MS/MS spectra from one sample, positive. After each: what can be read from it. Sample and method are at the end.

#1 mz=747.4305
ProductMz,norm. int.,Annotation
81.070,831,C6H9+
85.029,1838,C4H5O2+
91.039,1345,C3H7O3+
97.029,1092,C5H5O2+
141.018,2847,C6H5O4+
145.049,1064,C6H9O4+
149.132,1919,C11H17+
163.060,1104,C6H11O5+
163.148,2686,C12H19+
175.148,995,C13H19+
177.163,1241,C13H21+
187.148,2104,C14H19+
189.164,2474,C14H21+
201.163,1588,C15H21+
203.179,1159,C15H23+
215.179,1019,C16H23+
241.195,1010,C18H25+
253.194,1255,C19H25+
255.210,2001,C19H27+
267.210,949,C20H27+
391.335,10000,C29H43+
409.347,1169,C29H45O+
Interpretation: Composition C41H63O12+; not identified further. It comes off at 6.0 min.

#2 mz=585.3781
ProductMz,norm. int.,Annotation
81.070,2109,C6H9+
95.086,1931,C7H11+
133.101,1870,C10H13+
141.018,1940,C6H5O4+
147.117,2008,C11H15+
149.132,5444,C11H17+
163.148,8394,C12H19+
175.148,3110,C13H19+
177.163,4919,C13H21+
187.148,4148,C14H19+
189.163,7881,C14H21+
201.163,4856,C15H21+
203.179,4412,C15H23+
215.179,3413,C16H23+
229.195,2908,C17H25+
241.194,2313,C18H25+
255.210,4817,C19H27+
257.226,3340,C19H29+
269.226,4612,C20H29+
391.335,10000,C29H43+
409.345,2273,
585.378,8740,precursor
Interpretation: Composition C35H53O7+; not identified further. It comes off at 6.0 min.

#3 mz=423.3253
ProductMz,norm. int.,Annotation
95.086,810,C7H11+
121.101,382,C9H13+
133.101,626,C10H13+
135.116,569,C10H15+
147.116,397,
149.133,550,C11H17+
161.132,386,C12H17+
163.148,842,C12H19+
175.148,750,C13H19+
177.163,765,
187.147,762,C14H19+
189.163,1638,C14H21+
191.179,371,C14H23+
201.127,425,C14H17O+
201.164,1204,C15H21+
203.143,1963,C14H19O+
215.179,829,C16H23+
217.158,615,C15H21O+
229.158,476,C16H21O+
269.190,566,C19H25O+
405.314,2096,C29H41O+ loss of H2O
423.324,10000,precursor
Interpretation: Composition C29H43O2+; not identified further. Possibly formed in the source. It comes off at 5.9 min.

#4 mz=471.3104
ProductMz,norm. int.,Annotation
58.956,463,
73.876,490,
95.899,597,
121.101,669,C9H13+
141.843,524,
146.898,533,
189.128,1143,C13H17O+
201.128,743,C14H17O+
217.122,3193,C14H17O2+
229.123,622,C15H17O2+
337.341,1366,
337.376,1260,
417.275,772,
423.291,1475,C28H39O3+ loss of CH4O2
435.289,2627,C29H39O3+ loss of 2 H2O
453.300,10000,C29H41O4+ loss of H2O
471.308,5225,precursor
Interpretation: Composition C29H43O5+; not identified further. It comes off at 6.0 min.

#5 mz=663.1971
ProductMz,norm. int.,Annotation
61.029,880,C2H5O2+
73.029,277,
85.029,3223,C4H5O2+
91.039,3108,C3H7O3+
94.865,150,
97.029,1953,C5H5O2+
103.039,371,
115.039,232,
127.039,3630,C6H7O3+
141.018,6089,C6H5O4+
145.049,5640,C6H9O4+
159.029,1866,C6H7O5+
163.060,10000,C6H11O5+
177.039,502,C6H9O6+
179.790,220,
285.060,324,
303.069,300,
321.081,438,C12H17O10+
339.091,435,C12H19O11+
Interpretation: Composition C24H39O21+; not identified further. It comes off at 6.0 min.

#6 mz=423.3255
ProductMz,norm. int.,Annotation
95.086,756,C7H11+
107.086,401,C8H11+
133.101,361,C10H13+
135.116,493,C10H15+
145.101,367,C11H13+
147.117,309,C11H15+
149.132,581,C11H17+
159.117,296,C12H15+
163.148,973,C12H19+
173.132,358,C13H17+
175.148,410,C13H19+
177.164,925,C13H21+
187.148,876,C14H19+
189.163,1243,C14H21+
201.163,1158,C15H21+
203.142,1019,C14H19O+
203.179,403,C15H23+
253.195,495,C19H25+
255.210,409,
377.320,313,C28H41+ loss of CH2O2
405.315,1747,C29H41O+ loss of H2O
423.325,10000,precursor
Interpretation: Composition C29H43O2+; not identified further. It comes off at 5.9 min.

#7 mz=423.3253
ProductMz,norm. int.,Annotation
95.086,5205,C7H11+
109.101,955,C8H13+
121.101,541,C9H13+
147.117,732,C11H15+
149.133,663,C11H17+
159.117,665,C12H15+
161.133,507,C12H17+
175.148,577,C13H19+
177.164,540,C13H21+
187.148,748,C14H19+
189.164,1214,C14H21+
199.148,630,C15H19+
201.163,1108,C15H21+
203.143,1951,C14H19O+
203.179,517,C15H23+
205.158,693,C14H21O+
217.158,1740,C15H21O+
219.174,571,C15H23O+
329.248,621,C22H33O2+ loss of C7H10
365.284,632,C26H37O+ loss of C3H6O
405.315,4189,C29H41O+ loss of H2O
423.325,10000,precursor
Interpretation: Composition C29H43O2+; not identified further. It comes off at 6.0 min.

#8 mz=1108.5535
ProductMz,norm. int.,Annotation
85.029,651,C4H5O2+
91.040,303,
97.028,849,C5H5O2+
115.039,415,C5H7O3+
127.039,933,C6H7O3+
133.049,753,C5H9O4+
141.018,883,C6H5O4+
145.049,1238,C6H9O4+
163.060,2258,C6H11O5+
163.148,261,
187.148,294,
189.163,393,
201.164,260,
203.142,326,
259.081,408,C11H15O7+
273.061,236,
295.103,689,C11H19O9+
321.081,257,
405.316,1000,C29H41O+
423.325,10000,C29H43O2+
441.335,2756,C29H45O3+
599.356,699,
Interpretation: Ion C52H86NO24+, likely [M+NH4]+ of C52H82O24; structure open. It comes off at 6.0 min.

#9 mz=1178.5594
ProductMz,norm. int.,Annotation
85.029,1151,C4H5O2+
86.951,442,
91.039,776,C3H7O3+
97.029,1735,C5H5O2+
127.039,2820,C6H7O3+
128.960,374,
141.018,1230,C6H5O4+
145.049,1727,C6H9O4+
159.028,553,C6H7O5+
163.060,2830,C6H11O5+
187.060,5811,C8H11O5+
205.070,6855,C8H13O6+
337.356,1471,
363.089,1334,C24H13NO3+•
384.329,421,
421.310,987,C29H41O2+
439.320,10000,C29H43O3+
457.330,7407,C29H45O4+
633.363,1863,
745.716,764,
1015.317,602,
Interpretation: Ion C55H88NO26+, likely [M+NH4]+ of C55H84O26; structure open. It comes off at 6.0 min.

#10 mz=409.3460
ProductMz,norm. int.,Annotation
95.086,795,C7H11+
107.086,430,C8H11+
109.101,539,C8H13+
121.101,436,C9H13+
135.117,483,C10H15+
163.148,1766,C12H19+
175.148,417,C13H19+
177.163,1472,C13H21+
187.148,1252,C14H19+
189.163,1383,C14H21+
191.179,523,C14H23+
201.163,1538,C15H21+
203.179,688,C15H23+
217.195,573,C16H25+
229.194,671,C17H25+
243.211,467,C18H27+
253.195,502,C19H25+
255.210,1252,C19H27+
257.226,1709,C19H29+
269.226,1803,C20H29+
391.335,1411,C29H43+ loss of H2O
409.346,10000,precursor
Interpretation: Composition C29H45O+; not identified further. It comes off at 6.0 min.

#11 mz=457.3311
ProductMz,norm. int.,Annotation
95.085,6064,C7H11+
170.113,3307,
189.164,6129,C14H21+
207.174,3827,C14H23O+
224.785,2993,
235.168,6087,
403.299,3324,C29H39O+ loss of 3 H2O
421.307,6797,
439.320,10000,C29H43O3+ loss of H2O
Interpretation: Composition C29H45O4+; not identified further. It comes off at 5.9 min.
Possible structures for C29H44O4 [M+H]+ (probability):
  C=C(CCC(C)C1CCC2C3=C(C(=O)C(O)C21C)C1(C)CCC(O)C(C)C1CC3=O)C(C)C (11%)
  other (89%)

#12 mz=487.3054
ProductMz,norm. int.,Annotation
95.086,227,
201.127,339,
203.143,233,
205.158,432,C14H21O+
213.127,262,
217.122,266,
219.137,487,C14H19O2+
229.122,219,
231.138,393,
249.148,239,
323.200,237,
337.297,230,
359.221,275,
405.279,327,
415.264,303,
423.290,679,C28H39O3+ loss of CH2O2 + H2O
425.305,253,
433.272,823,C29H37O3+ loss of 3 H2O
441.300,272,
451.283,2659,C29H39O4+ loss of 2 H2O
469.294,10000,C29H41O5+ loss of H2O
487.303,1642,precursor
Interpretation: Composition C29H43O6+; not identified further. It comes off at 5.9 min.

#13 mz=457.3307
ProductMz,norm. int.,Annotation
78.919,173,
95.086,595,C7H11+
107.086,258,C8H11+
133.101,223,C10H13+
135.116,432,C10H15+
175.148,583,C13H19+
177.163,362,
189.163,627,C14H21+
191.179,338,C14H23+
203.142,582,
207.174,394,C14H23O+
217.158,477,C15H21O+
231.137,371,C15H19O2+
235.169,1173,C15H23O2+
272.261,239,
272.295,175,
285.186,299,C19H25O2+
421.311,869,C29H41O2+ loss of 2 H2O
439.322,1163,C29H43O3+ loss of H2O
457.330,10000,precursor
Interpretation: Composition C29H45O4+; not identified further. Likely class: Prenol lipids. It comes off at 6.0 min.

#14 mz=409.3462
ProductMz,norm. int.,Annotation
95.086,697,C7H11+
135.117,456,C10H15+
149.132,609,C11H17+
161.132,468,C12H17+
163.148,1853,C12H19+
175.148,517,C13H19+
177.163,1469,C13H21+
187.148,1230,C14H19+
189.163,1354,C14H21+
201.163,1396,C15H21+
203.179,659,C15H23+
215.179,487,C16H23+
217.195,482,C16H25+
229.194,552,C17H25+
243.210,449,C18H27+
253.195,575,C19H25+
255.210,1205,C19H27+
257.226,1819,C19H29+
269.226,1753,C20H29+
285.220,516,C20H29O+
391.335,1671,C29H43+ loss of H2O
409.346,10000,precursor
Interpretation: Composition C29H45O+; not identified further. It comes off at 6.0 min.

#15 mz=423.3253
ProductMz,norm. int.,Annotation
95.086,1561,C7H11+
109.101,629,C8H13+
121.101,773,C9H13+
135.116,522,C10H15+
147.117,549,C11H15+
149.132,508,C11H17+
163.148,609,C12H19+
173.132,537,
177.164,424,C13H21+
187.148,614,C14H19+
189.163,1203,C14H21+
191.179,472,C14H23+
201.163,874,C15H21+
203.143,1014,C14H19O+
203.179,844,C15H23+
217.159,510,C15H21O+
229.194,489,
241.194,504,
255.209,486,
387.301,506,
405.316,2717,C29H41O+ loss of H2O
423.324,10000,precursor
Interpretation: Composition C29H43O2+; not identified further. Possibly formed in the source. It comes off at 5.9 min.

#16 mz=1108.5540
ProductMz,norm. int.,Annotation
85.029,884,C4H5O2+
91.039,385,
97.029,1021,C5H5O2+
115.039,517,C5H7O3+
127.039,843,C6H7O3+
133.050,959,C5H9O4+
141.018,881,C6H5O4+
145.049,1373,C6H9O4+
159.028,239,
163.060,1980,C6H11O5+
201.163,371,
203.143,542,C14H19O+
223.059,242,
241.070,403,C11H13O6+
259.081,396,
273.060,253,
295.102,580,C11H19O9+
321.083,212,
405.314,806,C29H41O+
423.325,10000,C29H43O2+
441.335,2708,C29H45O3+
599.357,609,
Interpretation: Ion C52H86NO24+, likely [M+NH4]+ of C52H82O24; structure open. It comes off at 5.9 min.

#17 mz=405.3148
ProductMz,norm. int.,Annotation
109.102,532,C8H13+
121.101,567,C9H13+
123.117,439,C9H15+
135.116,514,C10H15+
145.101,590,C11H13+
147.116,447,
149.132,747,C11H17+
173.133,490,C13H17+
175.148,1720,C13H19+
187.148,679,C14H19+
189.163,1534,C14H21+
203.143,2705,C14H19O+
215.179,1228,C16H23+
217.158,479,C15H21O+
225.162,479,
229.159,773,C16H21O+
255.173,560,C18H23O+
267.172,607,
269.190,847,C19H25O+
281.189,540,C20H25O+
387.300,668,
405.314,10000,precursor
Interpretation: Ion formula probably C29H41O+. Possibly formed in the source. It comes off at 5.9 min.

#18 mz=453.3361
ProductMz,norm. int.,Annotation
95.086,3979,C7H11+
107.086,3817,C8H11+
109.101,3998,C8H13+
121.101,3881,C9H13+
145.101,4804,C11H13+
163.148,6093,C12H19+
173.132,4525,C13H17+
175.148,4164,C13H19+
177.164,3500,C13H21+
187.148,9171,C14H19+
189.163,5512,C14H21+
201.127,4197,C14H17O+
201.163,7280,C15H21+
203.143,10000,C14H19O+
217.159,2896,C15H21O+
219.138,6850,C14H19O2+
247.169,3018,C16H23O2+
253.195,4680,C19H25+
410.244,4510,
417.278,3031,
435.277,9299,
435.329,7464,
Interpretation: Composition C30H45O3+; not identified further. It comes off at 5.9 min.

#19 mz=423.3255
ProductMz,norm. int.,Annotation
95.086,2101,C7H11+
107.085,519,C8H11+
109.101,540,C8H13+
121.101,475,C9H13+
135.117,447,C10H15+
147.117,463,C11H15+
149.132,587,C11H17+
159.116,452,C12H15+
161.132,427,C12H17+
163.148,1196,C12H19+
173.132,447,C13H17+
175.148,556,C13H19+
177.164,836,C13H21+
187.148,1389,C14H19+
189.163,1160,C14H21+
201.164,1343,C15H21+
203.143,1370,C14H19O+
215.179,445,C16H23+
217.158,607,
255.210,479,C19H27+
405.314,2377,C29H41O+ loss of H2O
423.325,10000,precursor
Interpretation: Composition C29H43O2+; not identified further. It comes off at 6.0 min.

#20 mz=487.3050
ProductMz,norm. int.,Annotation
187.149,209,
191.108,161,
201.128,306,
205.159,482,C14H21O+
219.138,347,
229.122,208,
231.138,534,C15H19O2+
247.133,238,
249.148,246,
323.199,209,
341.210,248,
359.223,396,
405.280,181,
415.261,233,
423.289,622,C28H39O3+ loss of CH2O2 + H2O
425.306,181,
427.246,168,
433.274,1140,C29H37O3+ loss of 3 H2O
441.295,181,
451.283,2761,C29H39O4+ loss of 2 H2O
469.294,10000,C29H41O5+ loss of H2O
487.303,1858,precursor
Interpretation: Composition C29H43O6+; not identified further. It comes off at 5.9 min.

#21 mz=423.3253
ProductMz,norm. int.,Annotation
95.086,1525,C7H11+
107.086,405,C8H11+
109.101,403,C8H13+
121.101,540,C9H13+
149.133,435,C11H17+
161.132,368,C12H17+
163.148,398,C12H19+
187.148,607,C14H19+
189.163,1741,
201.127,493,C14H17O+
201.164,594,C15H21+
203.142,969,C14H19O+
203.178,354,
208.045,341,
215.144,341,C15H19O+
215.179,458,C16H23+
229.197,348,
337.316,480,
337.353,844,
337.413,390,
405.314,1820,C29H41O+ loss of H2O
423.325,10000,precursor
Interpretation: Composition C29H43O2+; not identified further. Possibly formed in the source. It comes off at 5.9 min.

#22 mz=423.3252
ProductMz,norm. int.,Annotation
81.070,475,C6H9+
95.086,3464,C7H11+
109.101,847,C8H13+
135.117,580,C10H15+
147.117,537,C11H15+
149.132,602,C11H17+
161.132,618,C12H17+
163.148,442,C12H19+
173.132,543,C13H17+
187.148,805,C14H19+
189.163,894,C14H21+
191.179,385,C14H23+
199.147,443,C15H19+
201.164,955,C15H21+
203.143,1936,C14H19O+
205.158,625,C14H21O+
213.163,389,C16H21+
217.159,1057,C15H21O+
329.248,387,C22H33O2+ loss of C7H10
365.282,482,
405.314,3689,C29H41O+ loss of H2O
423.324,10000,precursor
Interpretation: Composition C29H43O2+; not identified further. It comes off at 6.0 min.

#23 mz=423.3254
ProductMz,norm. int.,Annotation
95.086,1710,C7H11+
144.964,546,
163.148,558,C12H19+
177.163,759,C13H21+
189.164,1040,C14H21+
201.127,729,C14H17O+
201.163,672,C15H21+
203.178,938,
266.280,523,
269.192,487,
337.335,894,
337.370,1187,
339.231,617,C23H31O2+ loss of C6H12
382.706,510,
405.314,3062,C29H41O+ loss of H2O
423.326,10000,precursor
Interpretation: Composition C29H43O2+; not identified further. Possibly formed in the source. It comes off at 5.9 min.

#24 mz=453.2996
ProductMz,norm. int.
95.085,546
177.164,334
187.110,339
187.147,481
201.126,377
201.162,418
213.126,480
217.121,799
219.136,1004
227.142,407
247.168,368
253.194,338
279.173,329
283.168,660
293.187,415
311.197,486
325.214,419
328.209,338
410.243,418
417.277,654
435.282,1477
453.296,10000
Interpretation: Unknown. It comes off at 5.9 min.

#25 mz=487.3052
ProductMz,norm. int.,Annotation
159.116,155,
201.127,264,
203.143,232,
205.158,397,
217.122,229,
219.138,403,C14H19O2+
231.137,500,C15H19O2+
247.132,235,
249.147,222,
341.210,202,
359.222,248,
405.279,243,
407.296,216,
408.226,166,
415.262,291,
423.289,648,C28H39O3+ loss of CH2O2 + H2O
425.305,209,
433.273,925,C29H37O3+ loss of 3 H2O
441.300,273,
451.283,2539,C29H39O4+ loss of 2 H2O
469.294,10000,C29H41O5+ loss of H2O
487.305,1348,precursor
Interpretation: Composition C29H43O6+; not identified further. It comes off at 5.9 min.

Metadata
Organism: Camellia japonica
MS platform: Orbitrap Fusion
Material: stem
Setting: botanical garden, adult live plants
Data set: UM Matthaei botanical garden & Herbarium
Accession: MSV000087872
